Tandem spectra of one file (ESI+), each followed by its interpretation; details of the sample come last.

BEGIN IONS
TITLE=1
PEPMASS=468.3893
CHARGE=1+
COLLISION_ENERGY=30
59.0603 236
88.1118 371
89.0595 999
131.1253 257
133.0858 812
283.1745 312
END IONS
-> Composition C24H54NO7+; not identified further. Likely class: Organooxygen compounds. Retention time: 18.4 min.
Annotated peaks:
- 283.1745 C12H27O7+

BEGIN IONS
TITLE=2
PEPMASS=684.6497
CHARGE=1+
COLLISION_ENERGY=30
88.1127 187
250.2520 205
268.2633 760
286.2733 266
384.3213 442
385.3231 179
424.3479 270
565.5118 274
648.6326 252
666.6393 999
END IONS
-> [M+H]+ of Cer 42:0;O4, C42H85NO5. Retention time: 18.4 min.
Annotated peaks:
- 666.6393 C42H84NO4+ (loss of H2O)
- 286.2733 C17H36NO2+
- 268.2633 C17H34NO+
- 250.2520 C17H32N+
- 88.1127 C5H14N+

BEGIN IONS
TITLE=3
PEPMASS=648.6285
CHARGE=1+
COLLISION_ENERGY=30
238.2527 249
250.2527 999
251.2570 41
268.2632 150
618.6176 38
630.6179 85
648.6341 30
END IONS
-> Ion C42H82NO3+, likely [M+H]+ of C42H81NO3; structure open. Likely class: Sphingolipids. Retention time: 18.6 min.
Annotated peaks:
- 648.6341 C42H82NO3+ precursor
- 630.6179 C42H80NO2+ (loss of H2O)
- 268.2632 C17H34NO+
- 250.2527 C17H32N+
- 238.2527 C16H32N+

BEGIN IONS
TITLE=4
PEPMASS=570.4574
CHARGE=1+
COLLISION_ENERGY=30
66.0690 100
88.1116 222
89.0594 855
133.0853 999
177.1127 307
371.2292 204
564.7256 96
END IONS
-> Composition C29H64NO9+; not identified further. Likely class: Organooxygen compounds. Retention time: 18.5 min.
Annotated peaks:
- 177.1127 C8H17O4+
- 133.0853 C6H13O3+
- 89.0594 C4H9O2+

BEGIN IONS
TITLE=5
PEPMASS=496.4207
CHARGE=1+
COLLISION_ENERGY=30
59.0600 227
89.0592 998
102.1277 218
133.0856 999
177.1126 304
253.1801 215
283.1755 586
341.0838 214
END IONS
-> Composition C26H58NO7+; not identified further. Retention time: 18.5 min.
Annotated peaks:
- 283.1755 C12H27O7+
- 253.1801 C15H25O3+

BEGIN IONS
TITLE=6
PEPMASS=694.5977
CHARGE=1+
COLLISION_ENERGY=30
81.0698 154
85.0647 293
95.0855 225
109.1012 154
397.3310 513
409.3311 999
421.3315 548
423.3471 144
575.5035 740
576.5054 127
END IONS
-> Composition C42H80NO6+; not identified further. Likely class: Glycerolipids. Retention time: 18.4 min.
Annotated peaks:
- 575.5035 C37H67O4+
- 423.3471 C26H47O4+
- 421.3315 C26H45O4+
- 409.3311 C25H45O4+
- 397.3310 C24H45O4+
- 109.1012 C8H13+
- 95.0855 C7H11+
- 85.0647 C5H9O+
- 81.0698 C6H9+

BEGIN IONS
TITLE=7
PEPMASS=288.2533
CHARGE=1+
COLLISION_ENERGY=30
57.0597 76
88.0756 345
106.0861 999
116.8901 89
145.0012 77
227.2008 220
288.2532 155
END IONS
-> Lauryl diethanolamide, CCCCCCCCCCCC(=O)N(CCO)CCO or a close isomer (C16H33NO3, [M+H]+). Likely class: Fatty Acyls. Retention time: 18.5 min.
Candidates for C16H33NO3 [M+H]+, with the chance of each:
- Lauryl diethanolamide, CCCCCCCCCCCC(=O)N(CCO)CCO, p=0.16
- something else, p=0.84
Annotated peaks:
- 288.2532 C16H34NO3+ precursor
- 227.2008 C14H27O2+ (loss of C2H7NO)
- 106.0861 C4H12NO2+
- 88.0756 C4H10NO+

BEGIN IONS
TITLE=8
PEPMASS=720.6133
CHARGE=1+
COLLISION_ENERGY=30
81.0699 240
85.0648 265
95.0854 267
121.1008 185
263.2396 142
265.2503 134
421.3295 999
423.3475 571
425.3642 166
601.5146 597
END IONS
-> Tentative composition C44H82NO6+. Retention time: 18.4 min.
Annotated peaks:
- 421.3295 C26H45O4+
- 121.1008 C9H13+
- 95.0854 C7H11+
- 85.0648 C5H9O+
- 81.0699 C6H9+

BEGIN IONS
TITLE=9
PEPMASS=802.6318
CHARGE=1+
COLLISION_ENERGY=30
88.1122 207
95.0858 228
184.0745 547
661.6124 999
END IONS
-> Composition C45H89NO8P+; not identified further. Likely class: Glycerophospholipids. Retention time: 18.5 min.
Annotated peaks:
- 661.6124 C43H81O4+
- 184.0745 C12H10NO+
- 95.0858 C7H11+
- 88.1122 C5H14N+

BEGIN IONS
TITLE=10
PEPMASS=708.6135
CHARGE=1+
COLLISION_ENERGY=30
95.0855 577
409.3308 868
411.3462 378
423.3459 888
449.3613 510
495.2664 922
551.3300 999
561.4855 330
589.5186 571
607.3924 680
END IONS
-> Lipid: TG 40:2 (C43H78O6, [M+NH4]+). Retention time: 18.5 min.
Annotated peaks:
- 589.5186 C38H69O4+
- 561.4855 C36H65O4+
- 449.3613 C28H49O4+
- 423.3459 C26H47O4+
- 411.3462 C25H47O4+
- 409.3308 C25H45O4+
- 95.0855 C7H11+

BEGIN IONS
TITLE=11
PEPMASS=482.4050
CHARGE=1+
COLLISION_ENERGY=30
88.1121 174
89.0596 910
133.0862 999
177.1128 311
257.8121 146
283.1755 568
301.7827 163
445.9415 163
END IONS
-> Ion C25H56NO7+, likely [M+NH4]+ of C25H52O7; structure open. Likely class: Organooxygen compounds. Retention time: 18.5 min.
Candidates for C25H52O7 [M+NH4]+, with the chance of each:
- CCCCCCCCCCCCCOCCOCCOCCOCCOCCOCCO, p=0.28
- CCCCCCCCCCCC(C)OCCOCCOCCOCCOCCOCCO (in silico), p=0.06
- something else, p=0.66
Annotated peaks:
- 283.1755 C12H27O7+

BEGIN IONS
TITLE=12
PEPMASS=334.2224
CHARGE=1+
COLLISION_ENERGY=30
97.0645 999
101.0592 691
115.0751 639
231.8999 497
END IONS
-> Composition C16H32NO6+; not identified further. Retention time: 18.4 min.
Annotated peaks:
- 115.0751 C6H11O2+
- 101.0592 C5H9O2+
- 97.0645 C6H9O+

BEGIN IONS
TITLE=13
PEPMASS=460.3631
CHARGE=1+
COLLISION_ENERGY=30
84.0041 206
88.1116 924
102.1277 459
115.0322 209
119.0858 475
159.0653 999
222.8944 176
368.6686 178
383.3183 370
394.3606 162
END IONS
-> Composition C25H50NO6+; not identified further. Retention time: 18.6 min.
Annotated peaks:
- 159.0653 C7H11O4+
- 119.0858 C9H11+

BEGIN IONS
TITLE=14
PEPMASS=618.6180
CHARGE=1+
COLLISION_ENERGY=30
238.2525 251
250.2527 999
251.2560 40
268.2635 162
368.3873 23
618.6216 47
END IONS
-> Composition C41H80NO2+; not identified further. Likely class: Sphingolipids. Retention time: 18.6 min.
Annotated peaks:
- 618.6216 C41H80NO2+ precursor
- 268.2635 C17H34NO+
- 250.2527 C17H32N+
- 238.2525 C16H32N+

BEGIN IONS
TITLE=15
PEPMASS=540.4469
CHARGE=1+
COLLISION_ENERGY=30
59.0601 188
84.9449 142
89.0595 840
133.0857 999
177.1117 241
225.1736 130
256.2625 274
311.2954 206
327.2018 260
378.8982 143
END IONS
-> Composition C28H62NO8+; not identified further. Likely class: Organooxygen compounds. Retention time: 18.4 min.
Annotated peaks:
- 256.2625 C16H34NO+

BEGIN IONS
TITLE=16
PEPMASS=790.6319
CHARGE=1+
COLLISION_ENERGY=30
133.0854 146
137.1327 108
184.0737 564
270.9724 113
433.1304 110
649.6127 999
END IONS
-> Composition C44H89NO8P+; not identified further. Likely class: Glycerophospholipids. Retention time: 18.5 min.
Annotated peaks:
- 649.6127 C42H81O4+
- 184.0737 C5H15NO4P+
- 137.1327 C10H17+

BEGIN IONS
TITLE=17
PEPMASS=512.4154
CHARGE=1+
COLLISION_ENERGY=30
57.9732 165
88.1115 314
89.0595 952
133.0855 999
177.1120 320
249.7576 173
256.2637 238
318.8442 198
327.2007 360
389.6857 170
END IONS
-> Composition C26H58NO8+; not identified further. Likely class: Organooxygen compounds. Retention time: 18.5 min.
Annotated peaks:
- 327.2007 C14H31O8+
- 256.2637 C16H34NO+
- 177.1120 C8H17O4+
- 133.0855 C6H13O3+
- 89.0595 C4H9O2+

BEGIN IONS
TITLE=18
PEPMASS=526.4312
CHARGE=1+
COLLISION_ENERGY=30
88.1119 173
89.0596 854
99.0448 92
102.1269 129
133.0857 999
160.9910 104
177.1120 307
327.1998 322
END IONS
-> Ion C27H60NO8+, likely [M+NH4]+ of C27H56O8; structure open. Likely class: Organooxygen compounds. Retention time: 18.5 min.
Candidates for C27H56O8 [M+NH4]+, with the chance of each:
- CCCCCCCCCCCCCOCCOCCOCCOCCOCCOCCOCCO, p=0.19
- CCCCCCCCCCCC(C)OCCOCCOCCOCCOCCOCCOCCO (in silico), p=0.10
- something else, p=0.71
Annotated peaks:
- 327.1998 C14H31O8+
- 99.0448 C5H7O2+

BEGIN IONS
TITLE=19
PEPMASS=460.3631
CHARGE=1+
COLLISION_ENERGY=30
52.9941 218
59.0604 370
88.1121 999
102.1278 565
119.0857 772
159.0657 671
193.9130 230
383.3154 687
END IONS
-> Composition C25H50NO6+; not identified further. Retention time: 18.5 min.
Annotated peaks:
- 383.3154 C23H43O4+ (loss of C2H7NO2)
- 159.0657 C7H11O4+
- 119.0857 C9H11+

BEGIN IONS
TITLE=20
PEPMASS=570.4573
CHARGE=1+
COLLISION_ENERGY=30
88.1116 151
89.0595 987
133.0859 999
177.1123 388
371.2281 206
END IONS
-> Ion C29H64NO9+, likely [M+NH4]+ of C29H60O9; structure open. Likely class: Organooxygen compounds. Retention time: 18.4 min.
Candidates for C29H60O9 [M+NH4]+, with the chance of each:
- CCCCCCCCCCCC(C)OCCOCCOCCOCCOCCOCCOCCOCCO, p=0.26
- CCCCCCCCCCCCCOCCOCCOCCOCCOCCOCCOCCOCCO, p=0.14
- CCCCCCCCCCC(CC)OCCOCCOCCOCCOCCOCCOCCOCCO (in silico), p=0.04
- CCCCCCC(CCCCCC)OCCOCCOCCOCCOCCOCCOCCOCCO (in silico), p=0.03
- something else, p=0.53
Annotated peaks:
- 177.1123 C8H17O4+
- 133.0859 C6H13O3+
- 89.0595 C4H9O2+

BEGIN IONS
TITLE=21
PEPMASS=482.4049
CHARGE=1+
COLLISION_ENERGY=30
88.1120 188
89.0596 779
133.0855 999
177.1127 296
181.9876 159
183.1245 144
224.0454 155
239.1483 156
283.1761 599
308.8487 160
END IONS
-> Ion C25H56NO7+, likely [M+NH4]+ of C25H52O7; structure open. Likely class: Organooxygen compounds. Retention time: 18.6 min.
Candidates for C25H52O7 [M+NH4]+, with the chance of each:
- CCCCCCCCCCCCCOCCOCCOCCOCCOCCOCCO, p=0.28
- CCCCCCCCCCCC(C)OCCOCCOCCOCCOCCOCCO (in silico), p=0.06
- something else, p=0.66
Annotated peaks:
- 239.1483 C10H23O6+

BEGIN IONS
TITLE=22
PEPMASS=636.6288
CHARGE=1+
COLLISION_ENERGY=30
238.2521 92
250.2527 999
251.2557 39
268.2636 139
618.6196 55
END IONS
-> Ion C41H82NO3+, likely [M+H]+ of C41H81NO3; structure open. Likely class: Sphingolipids. Retention time: 18.6 min.
Annotated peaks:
- 268.2636 C17H34NO+
- 250.2527 C17H32N+
- 238.2521 C16H32N+

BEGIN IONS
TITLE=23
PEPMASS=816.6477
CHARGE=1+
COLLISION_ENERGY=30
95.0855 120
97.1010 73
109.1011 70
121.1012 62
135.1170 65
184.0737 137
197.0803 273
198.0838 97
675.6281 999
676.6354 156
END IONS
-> Composition C46H91NO8P+; not identified further. Likely class: Glycerophospholipids. Retention time: 18.6 min.
Annotated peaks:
- 676.6354 C40H87NO4P+
- 675.6281 C44H83O4+
- 197.0803 C10H13O4+
- 184.0737 C5H15NO4P+
- 135.1170 C10H15+
- 121.1012 C9H13+
- 109.1011 C8H13+
- 97.1010 C7H13+
- 95.0855 C7H11+

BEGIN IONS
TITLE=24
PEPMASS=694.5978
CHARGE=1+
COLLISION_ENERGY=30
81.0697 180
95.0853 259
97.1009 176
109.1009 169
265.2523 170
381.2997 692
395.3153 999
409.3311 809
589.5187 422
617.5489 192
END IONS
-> Composition C42H80NO6+; not identified further. Likely class: Glycerolipids. Retention time: 18.5 min.
Annotated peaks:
- 617.5489 C40H73O4+ (loss of C2H7NO2)
- 589.5187 C38H69O4+
- 409.3311 C25H45O4+
- 395.3153 C24H43O4+
- 381.2997 C23H41O4+
- 265.2523 C18H33O+
- 109.1009 C8H13+
- 97.1009 C7H13+
- 95.0853 C7H11+
- 81.0697 C6H9+

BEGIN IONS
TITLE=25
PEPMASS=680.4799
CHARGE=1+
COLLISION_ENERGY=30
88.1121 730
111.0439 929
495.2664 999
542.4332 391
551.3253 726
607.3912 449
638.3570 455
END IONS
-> Composition C42H67NO4P+; not identified further. Another ion of the same compound would help confirm this. Retention time: 18.4 min.
Annotated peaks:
- 607.3912 C38H56O4P+ (loss of C4H11N)
- 495.2664 C30H40O4P+

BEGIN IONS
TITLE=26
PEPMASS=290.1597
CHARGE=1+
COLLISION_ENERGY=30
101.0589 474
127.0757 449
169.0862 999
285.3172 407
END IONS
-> Ion C13H24NO6+, likely [M+NH4]+ of C13H20O6; structure open. Retention time: 18.6 min.
Annotated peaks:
- 169.0862 C9H13O3+
- 127.0757 C7H11O2+
- 101.0589 C5H9O2+

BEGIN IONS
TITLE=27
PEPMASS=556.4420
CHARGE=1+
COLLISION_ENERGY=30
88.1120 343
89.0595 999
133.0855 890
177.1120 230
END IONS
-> Composition C28H62NO9+; not identified further. Retention time: 18.4 min.
Annotated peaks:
- 177.1120 C8H17O4+
- 133.0855 C6H13O3+
- 89.0595 C4H9O2+

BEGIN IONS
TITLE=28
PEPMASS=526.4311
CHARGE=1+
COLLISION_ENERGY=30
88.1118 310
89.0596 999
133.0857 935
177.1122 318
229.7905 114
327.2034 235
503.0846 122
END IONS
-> Composition C27H60NO8+; not identified further. Likely class: Organooxygen compounds. Retention time: 18.4 min.

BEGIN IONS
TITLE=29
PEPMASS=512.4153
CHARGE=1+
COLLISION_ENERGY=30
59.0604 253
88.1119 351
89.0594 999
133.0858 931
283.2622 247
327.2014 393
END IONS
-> Composition C26H58NO8+; not identified further. Likely class: Organooxygen compounds. Retention time: 18.4 min.
Annotated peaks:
- 327.2014 C14H31O8+
- 133.0858 C6H13O3+
- 89.0594 C4H9O2+

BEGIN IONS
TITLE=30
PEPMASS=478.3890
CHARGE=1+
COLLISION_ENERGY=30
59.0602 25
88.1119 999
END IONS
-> Composition C29H52NO4+; not identified further. Retention time: 18.6 min.
Annotated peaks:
- 88.1119 C5H14N+

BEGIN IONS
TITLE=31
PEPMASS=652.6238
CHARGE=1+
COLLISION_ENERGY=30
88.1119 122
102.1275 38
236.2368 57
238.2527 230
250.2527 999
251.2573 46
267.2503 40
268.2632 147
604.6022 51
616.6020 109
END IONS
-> Ion C41H82NO4+, likely [M+H]+ of C41H81NO4; structure open. Likely class: Sphingolipids. Retention time: 18.4 min.
Annotated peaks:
- 616.6020 C41H78NO2+ (loss of 2 H2O)
- 604.6022 C40H78NO2+ (loss of CH4O2)
- 268.2632 C17H34NO+
- 250.2527 C17H32N+
- 238.2527 C16H32N+
- 236.2368 C16H30N+
- 88.1119 C5H14N+

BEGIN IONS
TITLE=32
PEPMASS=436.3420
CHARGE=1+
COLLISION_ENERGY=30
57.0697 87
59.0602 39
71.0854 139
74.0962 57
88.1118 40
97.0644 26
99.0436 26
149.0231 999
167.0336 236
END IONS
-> Ion C26H46NO4+, likely [M+NH4]+ of C26H42O4; structure open. Likely class: Benzene and substituted derivatives. Retention time: 18.5 min.
Annotated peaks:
- 167.0336 C8H7O4+
- 149.0231 C8H5O3+
- 71.0854 C5H11+
- 57.0697 C4H9+

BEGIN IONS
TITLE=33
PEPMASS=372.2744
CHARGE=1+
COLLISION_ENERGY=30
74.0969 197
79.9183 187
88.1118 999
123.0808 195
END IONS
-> Composition C20H38NO5+; not identified further. Retention time: 18.5 min.
Annotated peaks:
- 123.0808 C8H11O+
- 88.1118 C5H14N+
- 74.0969 C4H12N+

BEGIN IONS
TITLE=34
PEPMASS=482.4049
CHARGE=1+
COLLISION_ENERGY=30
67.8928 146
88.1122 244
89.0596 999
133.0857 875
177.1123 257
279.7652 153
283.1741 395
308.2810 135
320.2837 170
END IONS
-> Composition C25H56NO7+; not identified further. Likely class: Organooxygen compounds. Retention time: 18.4 min.
Annotated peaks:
- 283.1741 C12H27O7+

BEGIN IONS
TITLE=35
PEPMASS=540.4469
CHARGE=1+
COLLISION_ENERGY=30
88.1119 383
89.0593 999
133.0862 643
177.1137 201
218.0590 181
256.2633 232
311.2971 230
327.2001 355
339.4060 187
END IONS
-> Composition C28H62NO8+; not identified further. Likely class: Organooxygen compounds. Retention time: 18.6 min.
Annotated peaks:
- 327.2001 C14H31O8+
- 256.2633 C16H34NO+

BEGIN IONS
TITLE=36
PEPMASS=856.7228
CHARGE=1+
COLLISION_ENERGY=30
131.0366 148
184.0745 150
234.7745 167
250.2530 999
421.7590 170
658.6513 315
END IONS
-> [M+H]+ of HexCer 44:1;O3, C50H97NO9. Retention time: 18.6 min.
Annotated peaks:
- 250.2530 C17H32N+
- 184.0745 C12H10NO+
- 131.0366 C8H5NO+•

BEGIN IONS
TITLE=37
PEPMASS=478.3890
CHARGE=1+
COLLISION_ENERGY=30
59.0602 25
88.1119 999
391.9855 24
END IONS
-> Composition C29H52NO4+; not identified further. Likely class: Steroids and steroid derivatives. Retention time: 18.5 min.
Annotated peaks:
- 88.1119 C5H14N+

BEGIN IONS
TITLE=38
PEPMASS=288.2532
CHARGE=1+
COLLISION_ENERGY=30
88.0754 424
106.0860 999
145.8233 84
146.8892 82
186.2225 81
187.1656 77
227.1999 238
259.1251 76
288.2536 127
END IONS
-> Lauryl diethanolamide, CCCCCCCCCCCC(=O)N(CCO)CCO or a close isomer (C16H33NO3, [M+H]+). Likely class: Fatty Acyls. Retention time: 18.6 min.
Candidates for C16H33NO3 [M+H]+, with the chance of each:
- Lauryl diethanolamide, CCCCCCCCCCCC(=O)N(CCO)CCO, p=0.16
- something else, p=0.84
Annotated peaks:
- 288.2536 C16H34NO3+ precursor
- 227.1999 C14H27O2+ (loss of C2H7NO)
- 106.0860 C4H12NO2+
- 88.0754 C4H10NO+

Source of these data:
MS platform: Thermo Orbitrap ID-X Tribrid
Study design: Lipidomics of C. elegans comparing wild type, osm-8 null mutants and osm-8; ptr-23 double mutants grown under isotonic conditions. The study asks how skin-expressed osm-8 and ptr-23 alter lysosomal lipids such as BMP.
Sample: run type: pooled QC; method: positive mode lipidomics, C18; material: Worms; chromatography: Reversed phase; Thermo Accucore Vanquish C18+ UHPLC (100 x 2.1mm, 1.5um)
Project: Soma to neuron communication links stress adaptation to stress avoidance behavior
